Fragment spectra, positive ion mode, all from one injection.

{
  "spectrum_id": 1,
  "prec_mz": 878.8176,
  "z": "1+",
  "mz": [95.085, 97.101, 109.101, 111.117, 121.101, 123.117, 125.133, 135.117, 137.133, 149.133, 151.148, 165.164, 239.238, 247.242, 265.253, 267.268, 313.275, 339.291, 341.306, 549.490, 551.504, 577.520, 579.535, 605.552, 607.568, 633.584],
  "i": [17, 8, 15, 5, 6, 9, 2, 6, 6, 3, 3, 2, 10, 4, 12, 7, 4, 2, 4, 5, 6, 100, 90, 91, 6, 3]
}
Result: [M+NH4]+ of TG 52:1, C55H104O6 (rule-based lipid annotation). Retention time: 72.1 min.
Fragment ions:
- 607.568 = C39H75O4+
- 605.552 = C39H73O4+
- 579.535 = C37H71O4+
- 577.520 = C37H69O4+
- 551.504 = C35H67O4+
- 549.490 = C35H65O4+
- 341.306 = C21H41O3+
- 267.268 = C18H35O+
- 265.253 = C18H33O+
- 247.242 = C18H31+
- 239.238 = C16H31O+
- 137.133 = C10H17+
- 135.117 = C10H15+
- 123.117 = C9H15+
- 121.101 = C9H13+
- 111.117 = C8H15+
- 109.101 = C8H13+
- 97.101 = C7H13+
- 95.085 = C7H11+

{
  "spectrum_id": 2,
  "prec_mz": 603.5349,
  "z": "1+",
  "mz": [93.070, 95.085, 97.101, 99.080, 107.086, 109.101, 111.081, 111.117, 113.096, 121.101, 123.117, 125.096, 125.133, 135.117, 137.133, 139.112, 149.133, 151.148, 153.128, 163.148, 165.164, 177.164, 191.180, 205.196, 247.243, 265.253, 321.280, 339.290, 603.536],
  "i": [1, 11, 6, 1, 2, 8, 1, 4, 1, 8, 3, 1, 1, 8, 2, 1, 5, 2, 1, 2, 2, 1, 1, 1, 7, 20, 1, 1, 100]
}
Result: C39H71O4+; most likely C39H72O5 as [M+H-H2O]+. No structure assigned. Retention time: 71.9 min.
Fragment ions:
- 603.536 = precursor
- 339.290 = C21H39O3+
- 265.253 = C18H33O+
- 247.243 = C18H31+
- 177.164 = C13H21+
- 165.164 = C12H21+
- 163.148 = C12H19+
- 153.128 = C10H17O+
- 151.148 = C11H19+
- 149.133 = C11H17+
- 139.112 = C9H15O+
- 137.133 = C10H17+
- 135.117 = C10H15+
- 123.117 = C9H15+
- 121.101 = C9H13+
- 111.117 = C8H15+
- 111.081 = C7H11O+
- 109.101 = C8H13+
- 107.086 = C8H11+
- 97.101 = C7H13+
- 95.085 = C7H11+
- 93.070 = C7H9+

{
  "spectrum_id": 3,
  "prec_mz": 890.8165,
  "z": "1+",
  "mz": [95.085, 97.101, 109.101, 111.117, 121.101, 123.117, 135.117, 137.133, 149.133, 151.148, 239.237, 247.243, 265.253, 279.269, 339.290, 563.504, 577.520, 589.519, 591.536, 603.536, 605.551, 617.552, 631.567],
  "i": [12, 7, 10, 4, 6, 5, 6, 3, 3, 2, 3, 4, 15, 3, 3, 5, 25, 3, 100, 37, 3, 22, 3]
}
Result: [M+NH4]+ of TG 53:2, C56H104O6 (rule-based lipid annotation). Retention time: 71.4 min.
Fragment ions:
- 617.552 = C40H73O4+
- 603.536 = C39H71O4+
- 591.536 = C38H71O4+
- 577.520 = C37H69O4+
- 563.504 = C36H67O4+
- 265.253 = C18H33O+
- 247.243 = C18H31+
- 135.117 = C10H15+
- 123.117 = C9H15+
- 121.101 = C9H13+
- 109.101 = C8H13+
- 97.101 = C7H13+
- 95.085 = C7H11+

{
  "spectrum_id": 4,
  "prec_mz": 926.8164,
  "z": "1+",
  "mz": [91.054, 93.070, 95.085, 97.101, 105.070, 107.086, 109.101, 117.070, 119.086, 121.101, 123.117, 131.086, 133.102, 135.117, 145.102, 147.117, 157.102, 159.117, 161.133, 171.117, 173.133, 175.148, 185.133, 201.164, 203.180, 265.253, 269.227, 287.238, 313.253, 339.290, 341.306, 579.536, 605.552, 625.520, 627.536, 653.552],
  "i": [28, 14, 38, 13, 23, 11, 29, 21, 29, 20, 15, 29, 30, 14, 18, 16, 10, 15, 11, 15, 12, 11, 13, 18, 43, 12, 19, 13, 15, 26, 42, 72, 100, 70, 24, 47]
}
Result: Level 3: TG 56:5 | C59H104O6 | [M+NH4]+. Retention time: 71.2 min.
Fragment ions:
- 653.552 = C43H73O4+
- 627.536 = C41H71O4+
- 625.520 = C41H69O4+
- 605.552 = C39H73O4+
- 579.536 = C37H71O4+
- 341.306 = C21H41O3+
- 339.290 = C21H39O3+
- 313.253 = C22H33O+
- 287.238 = C20H31O+
- 269.227 = C20H29+
- 265.253 = C18H33O+
- 203.180 = C15H23+
- 201.164 = C15H21+
- 185.133 = C14H17+
- 175.148 = C13H19+
- 173.133 = C13H17+
- 171.117 = C13H15+
- 161.133 = C12H17+
- 159.117 = C12H15+
- 157.102 = C12H13+
- 147.117 = C11H15+
- 145.102 = C11H13+
- 135.117 = C10H15+
- 133.102 = C10H13+
- 131.086 = C10H11+
- 123.117 = C9H15+
- 121.101 = C9H13+
- 119.086 = C9H11+
- 117.070 = C9H9+
- 109.101 = C8H13+
- 107.086 = C8H11+
- 105.070 = C8H9+
- 97.101 = C7H13+
- 95.085 = C7H11+
- 93.070 = C7H9+
- 91.054 = C7H7+

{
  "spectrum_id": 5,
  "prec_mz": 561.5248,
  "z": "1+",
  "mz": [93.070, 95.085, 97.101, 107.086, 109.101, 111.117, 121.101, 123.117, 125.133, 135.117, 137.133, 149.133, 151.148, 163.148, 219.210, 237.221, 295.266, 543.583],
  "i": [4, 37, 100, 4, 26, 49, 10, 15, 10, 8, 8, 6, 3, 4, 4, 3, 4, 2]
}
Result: Level 4: C37H69O3+. Retention time: 71.7 min.
Fragment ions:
- 219.210 = C16H27+
- 149.133 = C11H17+
- 137.133 = C10H17+
- 135.117 = C10H15+
- 125.133 = C9H17+
- 123.117 = C9H15+
- 121.101 = C9H13+
- 111.117 = C8H15+
- 109.101 = C8H13+
- 107.086 = C8H11+
- 97.101 = C7H13+
- 95.085 = C7H11+

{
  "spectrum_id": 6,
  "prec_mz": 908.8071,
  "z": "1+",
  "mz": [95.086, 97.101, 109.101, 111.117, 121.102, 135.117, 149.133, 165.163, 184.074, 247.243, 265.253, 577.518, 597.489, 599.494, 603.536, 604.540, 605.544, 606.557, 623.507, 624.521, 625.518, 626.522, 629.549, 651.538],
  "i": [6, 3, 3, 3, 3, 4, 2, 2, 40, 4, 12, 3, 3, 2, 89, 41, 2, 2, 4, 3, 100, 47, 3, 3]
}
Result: Unknown. Retention time: 71.3 min.

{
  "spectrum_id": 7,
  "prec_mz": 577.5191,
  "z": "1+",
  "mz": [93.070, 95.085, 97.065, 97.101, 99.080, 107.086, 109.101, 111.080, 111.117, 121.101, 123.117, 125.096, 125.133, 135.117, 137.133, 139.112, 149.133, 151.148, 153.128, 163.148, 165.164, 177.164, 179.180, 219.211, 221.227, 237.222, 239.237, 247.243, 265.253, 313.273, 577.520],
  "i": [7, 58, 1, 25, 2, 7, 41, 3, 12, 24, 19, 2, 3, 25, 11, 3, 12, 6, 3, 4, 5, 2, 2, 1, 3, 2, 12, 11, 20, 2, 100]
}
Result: The ion is C37H69O4+. Retention time: 71.4 min.
Fragment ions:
- 577.520 = precursor
- 313.273 = C19H37O3+
- 265.253 = C18H33O+
- 247.243 = C18H31+
- 239.237 = C16H31O+
- 221.227 = C16H29+
- 177.164 = C13H21+
- 165.164 = C12H21+
- 163.148 = C12H19+
- 153.128 = C10H17O+
- 151.148 = C11H19+
- 149.133 = C11H17+
- 139.112 = C9H15O+
- 137.133 = C10H17+
- 135.117 = C10H15+
- 125.133 = C9H17+
- 123.117 = C9H15+
- 121.101 = C9H13+
- 111.117 = C8H15+
- 111.080 = C7H11O+
- 109.101 = C8H13+
- 107.086 = C8H11+
- 97.101 = C7H13+
- 95.085 = C7H11+
- 93.070 = C7H9+

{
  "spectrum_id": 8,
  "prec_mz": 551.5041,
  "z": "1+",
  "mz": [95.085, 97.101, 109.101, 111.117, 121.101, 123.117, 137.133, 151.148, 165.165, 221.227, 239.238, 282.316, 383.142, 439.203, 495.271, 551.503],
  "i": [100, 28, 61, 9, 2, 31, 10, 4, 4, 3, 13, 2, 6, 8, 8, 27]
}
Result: The ion is C35H67O4+. Retention time: 72.2 min.
Fragment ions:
- 551.503 = precursor
- 239.238 = C16H31O+
- 151.148 = C11H19+
- 137.133 = C10H17+
- 123.117 = C9H15+
- 111.117 = C8H15+
- 109.101 = C8H13+
- 97.101 = C7H13+
- 95.085 = C7H11+

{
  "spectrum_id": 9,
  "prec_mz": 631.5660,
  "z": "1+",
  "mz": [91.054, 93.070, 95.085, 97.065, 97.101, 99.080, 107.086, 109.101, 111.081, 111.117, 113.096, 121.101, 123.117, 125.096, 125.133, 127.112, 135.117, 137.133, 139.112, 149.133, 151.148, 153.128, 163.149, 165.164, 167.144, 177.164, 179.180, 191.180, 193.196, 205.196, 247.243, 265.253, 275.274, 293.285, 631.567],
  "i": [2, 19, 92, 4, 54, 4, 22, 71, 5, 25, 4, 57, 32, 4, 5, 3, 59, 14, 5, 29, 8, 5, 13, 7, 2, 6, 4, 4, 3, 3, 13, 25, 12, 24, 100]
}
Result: Ion formula probably C41H75O4+. Retention time: 71.9 min.
Fragment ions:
- 631.567 = precursor
- 293.285 = C20H37O+
- 275.274 = C20H35+
- 265.253 = C18H33O+
- 247.243 = C18H31+
- 191.180 = C14H23+
- 179.180 = C13H23+
- 177.164 = C13H21+
- 165.164 = C12H21+
- 163.149 = C12H19+
- 153.128 = C10H17O+
- 151.148 = C11H19+
- 149.133 = C11H17+
- 139.112 = C9H15O+
- 137.133 = C10H17+
- 135.117 = C10H15+
- 125.133 = C9H17+
- 125.096 = C8H13O+
- 123.117 = C9H15+
- 121.101 = C9H13+
- 113.096 = C7H13O+
- 111.117 = C8H15+
- 111.081 = C7H11O+
- 109.101 = C8H13+
- 107.086 = C8H11+
- 99.080 = C6H11O+
- 97.101 = C7H13+
- 97.065 = C6H9O+
- 95.085 = C7H11+
- 93.070 = C7H9+

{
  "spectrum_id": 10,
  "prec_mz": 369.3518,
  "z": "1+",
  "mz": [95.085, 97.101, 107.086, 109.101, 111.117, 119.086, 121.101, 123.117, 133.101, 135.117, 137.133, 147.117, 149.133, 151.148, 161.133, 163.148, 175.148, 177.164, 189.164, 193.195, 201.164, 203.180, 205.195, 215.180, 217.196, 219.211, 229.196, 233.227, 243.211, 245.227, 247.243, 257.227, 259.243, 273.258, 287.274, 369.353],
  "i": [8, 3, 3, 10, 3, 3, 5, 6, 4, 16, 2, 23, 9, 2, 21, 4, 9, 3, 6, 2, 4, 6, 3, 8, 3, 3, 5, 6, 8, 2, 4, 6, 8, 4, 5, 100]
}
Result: The ion is C27H45+. Class: Steroids and steroid derivatives. Retention time: 72.1 min.
Fragment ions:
- 369.353 = precursor
- 287.274 = C21H35+
- 273.258 = C20H33+
- 259.243 = C19H31+
- 257.227 = C19H29+
- 247.243 = C18H31+
- 245.227 = C18H29+
- 243.211 = C18H27+
- 233.227 = C17H29+
- 229.196 = C17H25+
- 219.211 = C16H27+
- 217.196 = C16H25+
- 215.180 = C16H23+
- 205.195 = C15H25+
- 203.180 = C15H23+
- 201.164 = C15H21+
- 193.195 = C14H25+
- 189.164 = C14H21+
- 177.164 = C13H21+
- 175.148 = C13H19+
- 163.148 = C12H19+
- 161.133 = C12H17+
- 151.148 = C11H19+
- 149.133 = C11H17+
- 147.117 = C11H15+
- 137.133 = C10H17+
- 135.117 = C10H15+
- 133.101 = C10H13+
- 123.117 = C9H15+
- 121.101 = C9H13+
- 119.086 = C9H11+
- 111.117 = C8H15+
- 109.101 = C8H13+
- 107.086 = C8H11+
- 97.101 = C7H13+
- 95.085 = C7H11+

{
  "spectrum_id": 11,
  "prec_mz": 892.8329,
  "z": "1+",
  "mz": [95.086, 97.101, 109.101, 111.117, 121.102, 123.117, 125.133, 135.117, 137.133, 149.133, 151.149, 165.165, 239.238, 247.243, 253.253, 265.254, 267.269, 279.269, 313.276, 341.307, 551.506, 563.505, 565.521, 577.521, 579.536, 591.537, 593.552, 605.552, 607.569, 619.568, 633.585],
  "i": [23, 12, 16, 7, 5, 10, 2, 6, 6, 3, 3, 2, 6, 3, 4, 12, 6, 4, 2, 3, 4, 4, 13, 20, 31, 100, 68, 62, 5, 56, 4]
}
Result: Lipid: TG 53:1 (C56H106O6, [M+NH4]+). Retention time: 72.1 min.
Fragment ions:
- 619.568 = C40H75O4+
- 607.569 = C39H75O4+
- 605.552 = C39H73O4+
- 593.552 = C38H73O4+
- 591.537 = C38H71O4+
- 579.536 = C37H71O4+
- 577.521 = C37H69O4+
- 565.521 = C36H69O4+
- 563.505 = C36H67O4+
- 551.506 = C35H67O4+
- 279.269 = C19H35O+
- 267.269 = C18H35O+
- 265.254 = C18H33O+
- 239.238 = C16H31O+
- 137.133 = C10H17+
- 135.117 = C10H15+
- 123.117 = C9H15+
- 121.102 = C9H13+
- 111.117 = C8H15+
- 109.101 = C8H13+
- 97.101 = C7H13+
- 95.086 = C7H11+

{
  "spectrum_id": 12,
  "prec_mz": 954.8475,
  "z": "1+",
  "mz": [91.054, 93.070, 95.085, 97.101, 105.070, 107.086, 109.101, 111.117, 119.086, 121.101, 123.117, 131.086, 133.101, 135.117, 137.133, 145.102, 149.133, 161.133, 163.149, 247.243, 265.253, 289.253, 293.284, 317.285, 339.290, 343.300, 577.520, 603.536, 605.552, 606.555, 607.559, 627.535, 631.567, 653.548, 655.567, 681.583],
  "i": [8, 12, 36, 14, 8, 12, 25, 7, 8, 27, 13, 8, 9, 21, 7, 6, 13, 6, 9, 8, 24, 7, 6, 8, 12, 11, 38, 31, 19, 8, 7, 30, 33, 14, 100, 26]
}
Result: triacylglycerol; TG 58:5; C61H108O6; [M+NH4]+. Retention time: 71.5 min.
Fragment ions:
- 681.583 = C45H77O4+
- 655.567 = C43H75O4+
- 631.567 = C41H75O4+
- 627.535 = C41H71O4+
- 605.552 = C39H73O4+
- 603.536 = C39H71O4+
- 577.520 = C37H69O4+
- 343.300 = C24H39O+
- 339.290 = C21H39O3+
- 317.285 = C22H37O+
- 293.284 = C20H37O+
- 289.253 = C20H33O+
- 265.253 = C18H33O+
- 247.243 = C18H31+
- 163.149 = C12H19+
- 161.133 = C12H17+
- 149.133 = C11H17+
- 145.102 = C11H13+
- 137.133 = C10H17+
- 135.117 = C10H15+
- 133.101 = C10H13+
- 131.086 = C10H11+
- 123.117 = C9H15+
- 121.101 = C9H13+
- 119.086 = C9H11+
- 111.117 = C8H15+
- 109.101 = C8H13+
- 107.086 = C8H11+
- 105.070 = C8H9+
- 97.101 = C7H13+
- 95.085 = C7H11+
- 93.070 = C7H9+
- 91.054 = C7H7+

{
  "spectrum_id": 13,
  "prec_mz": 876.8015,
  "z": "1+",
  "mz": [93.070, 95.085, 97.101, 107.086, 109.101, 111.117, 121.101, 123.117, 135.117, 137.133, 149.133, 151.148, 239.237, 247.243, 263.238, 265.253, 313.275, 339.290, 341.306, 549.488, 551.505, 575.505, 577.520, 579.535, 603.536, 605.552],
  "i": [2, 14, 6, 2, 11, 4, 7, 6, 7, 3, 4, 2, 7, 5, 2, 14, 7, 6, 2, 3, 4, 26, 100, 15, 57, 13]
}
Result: triacylglycerol; TG 52:2; C55H102O6; [M+NH4]+. Sum composition; the individual chains are not resolved. Retention time: 71.4 min.
Fragment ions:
- 605.552 = C39H73O4+
- 603.536 = C39H71O4+
- 579.535 = C37H71O4+
- 577.520 = C37H69O4+
- 575.505 = C37H67O4+
- 551.505 = C35H67O4+
- 339.290 = C21H39O3+
- 313.275 = C19H37O3+
- 265.253 = C18H33O+
- 247.243 = C18H31+
- 239.237 = C16H31O+
- 149.133 = C11H17+
- 135.117 = C10H15+
- 123.117 = C9H15+
- 121.101 = C9H13+
- 109.101 = C8H13+
- 97.101 = C7H13+
- 95.085 = C7H11+

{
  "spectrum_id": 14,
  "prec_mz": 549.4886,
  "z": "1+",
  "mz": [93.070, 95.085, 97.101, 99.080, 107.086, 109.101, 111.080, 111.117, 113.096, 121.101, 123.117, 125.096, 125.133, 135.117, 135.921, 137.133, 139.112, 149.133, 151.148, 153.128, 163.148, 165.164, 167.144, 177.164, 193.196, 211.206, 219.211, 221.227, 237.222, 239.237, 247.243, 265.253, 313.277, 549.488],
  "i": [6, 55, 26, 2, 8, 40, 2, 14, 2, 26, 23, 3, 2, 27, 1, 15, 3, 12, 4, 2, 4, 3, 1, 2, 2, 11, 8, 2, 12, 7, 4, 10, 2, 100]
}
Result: The ion is C35H65O4+. Retention time: 71.7 min.
Fragment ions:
- 549.488 = precursor
- 265.253 = C18H33O+
- 247.243 = C18H31+
- 239.237 = C16H31O+
- 237.222 = C16H29O+
- 219.211 = C16H27+
- 211.206 = C14H27O+
- 193.196 = C14H25+
- 177.164 = C13H21+
- 165.164 = C12H21+
- 163.148 = C12H19+
- 153.128 = C10H17O+
- 151.148 = C11H19+
- 149.133 = C11H17+
- 139.112 = C9H15O+
- 137.133 = C10H17+
- 135.117 = C10H15+
- 125.096 = C8H13O+
- 123.117 = C9H15+
- 121.101 = C9H13+
- 111.117 = C8H15+
- 111.080 = C7H11O+
- 109.101 = C8H13+
- 107.086 = C8H11+
- 97.101 = C7H13+
- 95.085 = C7H11+
- 93.070 = C7H9+

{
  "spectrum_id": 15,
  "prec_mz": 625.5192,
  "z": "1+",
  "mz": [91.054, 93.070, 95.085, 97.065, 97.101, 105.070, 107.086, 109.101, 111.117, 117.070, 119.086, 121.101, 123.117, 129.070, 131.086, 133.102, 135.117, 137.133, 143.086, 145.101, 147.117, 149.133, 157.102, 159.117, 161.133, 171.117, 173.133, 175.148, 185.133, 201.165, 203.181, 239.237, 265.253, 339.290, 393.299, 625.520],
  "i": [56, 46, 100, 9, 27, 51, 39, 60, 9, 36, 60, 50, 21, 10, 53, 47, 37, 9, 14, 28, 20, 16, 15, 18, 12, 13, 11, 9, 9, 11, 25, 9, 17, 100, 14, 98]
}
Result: C41H69O4+; most likely C41H70O5 as [M+H-H2O]+. No structure assigned. Class: Glycerolipids. Retention time: 71.4 min.
Fragment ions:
- 625.520 = precursor
- 393.299 = C24H41O4+
- 339.290 = C21H39O3+
- 265.253 = C18H33O+
- 239.237 = C16H31O+
- 203.181 = C15H23+
- 201.165 = C15H21+
- 185.133 = C14H17+
- 175.148 = C13H19+
- 173.133 = C13H17+
- 171.117 = C13H15+
- 161.133 = C12H17+
- 159.117 = C12H15+
- 157.102 = C12H13+
- 149.133 = C11H17+
- 147.117 = C11H15+
- 145.101 = C11H13+
- 143.086 = C11H11+
- 137.133 = C10H17+
- 135.117 = C10H15+
- 133.102 = C10H13+
- 131.086 = C10H11+
- 129.070 = C10H9+
- 123.117 = C9H15+
- 121.101 = C9H13+
- 119.086 = C9H11+
- 117.070 = C9H9+
- 111.117 = C8H15+
- 109.101 = C8H13+
- 107.086 = C8H11+
- 105.070 = C8H9+
- 97.101 = C7H13+
- 97.065 = C6H9O+
- 95.085 = C7H11+
- 93.070 = C7H9+
- 91.054 = C7H7+

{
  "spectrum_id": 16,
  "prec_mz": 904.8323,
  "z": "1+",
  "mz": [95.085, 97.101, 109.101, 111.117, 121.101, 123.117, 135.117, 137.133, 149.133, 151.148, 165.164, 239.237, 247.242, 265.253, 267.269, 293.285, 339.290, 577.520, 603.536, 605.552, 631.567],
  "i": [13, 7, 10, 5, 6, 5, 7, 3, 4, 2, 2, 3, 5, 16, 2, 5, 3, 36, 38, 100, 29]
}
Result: Level 3: TG 54:2 | C57H106O6 | [M+NH4]+. Retention time: 71.8 min.
Fragment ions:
- 631.567 = C41H75O4+
- 605.552 = C39H73O4+
- 603.536 = C39H71O4+
- 577.520 = C37H69O4+
- 293.285 = C20H37O+
- 265.253 = C18H33O+
- 247.242 = C18H31+
- 135.117 = C10H15+
- 123.117 = C9H15+
- 121.101 = C9H13+
- 111.117 = C8H15+
- 109.101 = C8H13+
- 97.101 = C7H13+
- 95.085 = C7H11+

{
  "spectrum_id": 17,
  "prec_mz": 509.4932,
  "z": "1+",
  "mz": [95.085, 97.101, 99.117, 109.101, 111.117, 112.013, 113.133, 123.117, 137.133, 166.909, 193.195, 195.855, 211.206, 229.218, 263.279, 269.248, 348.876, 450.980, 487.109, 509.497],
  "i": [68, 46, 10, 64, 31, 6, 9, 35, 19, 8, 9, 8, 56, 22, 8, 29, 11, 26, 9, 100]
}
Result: Level 4: C33H64O3 | [M+H]+. Retention time: 71.0 min.
Fragment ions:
- 509.497 = precursor
- 269.248 = C17H33O2+
- 229.218 = C14H29O2+
- 211.206 = C14H27O+
- 193.195 = C14H25+
- 137.133 = C10H17+
- 123.117 = C9H15+
- 113.133 = C8H17+
- 111.117 = C8H15+
- 109.101 = C8H13+
- 99.117 = C7H15+
- 97.101 = C7H13+
- 95.085 = C7H11+

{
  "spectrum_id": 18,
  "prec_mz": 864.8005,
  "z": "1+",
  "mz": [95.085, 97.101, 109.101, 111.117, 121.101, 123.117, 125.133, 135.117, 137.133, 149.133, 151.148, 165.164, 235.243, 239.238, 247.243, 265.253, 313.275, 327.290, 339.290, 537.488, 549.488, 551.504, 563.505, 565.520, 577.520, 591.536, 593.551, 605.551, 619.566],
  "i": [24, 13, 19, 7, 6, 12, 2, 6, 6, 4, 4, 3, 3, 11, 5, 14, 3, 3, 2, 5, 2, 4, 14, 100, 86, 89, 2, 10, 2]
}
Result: [M+NH4]+ of TG 51:1, C54H102O6 (rule-based lipid annotation). Sum composition; the individual chains are not resolved. Retention time: 71.4 min.
Fragment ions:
- 605.551 = C39H73O4+
- 591.536 = C38H71O4+
- 577.520 = C37H69O4+
- 565.520 = C36H69O4+
- 563.505 = C36H67O4+
- 537.488 = C34H65O4+
- 265.253 = C18H33O+
- 247.243 = C18H31+
- 239.238 = C16H31O+
- 151.148 = C11H19+
- 137.133 = C10H17+
- 135.117 = C10H15+
- 123.117 = C9H15+
- 121.101 = C9H13+
- 111.117 = C8H15+
- 109.101 = C8H13+
- 97.101 = C7H13+
- 95.085 = C7H11+

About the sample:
Species: Homo sapiens
Acquired on: LTQ Orbitrap Velos
Preparation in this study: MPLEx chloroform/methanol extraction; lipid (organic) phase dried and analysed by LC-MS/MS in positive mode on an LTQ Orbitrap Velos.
Sample metadata: material: Calu-3 2B4 cells; method: lipidomics, positive mode; treatment: mock infection; time: 12 hours
Title: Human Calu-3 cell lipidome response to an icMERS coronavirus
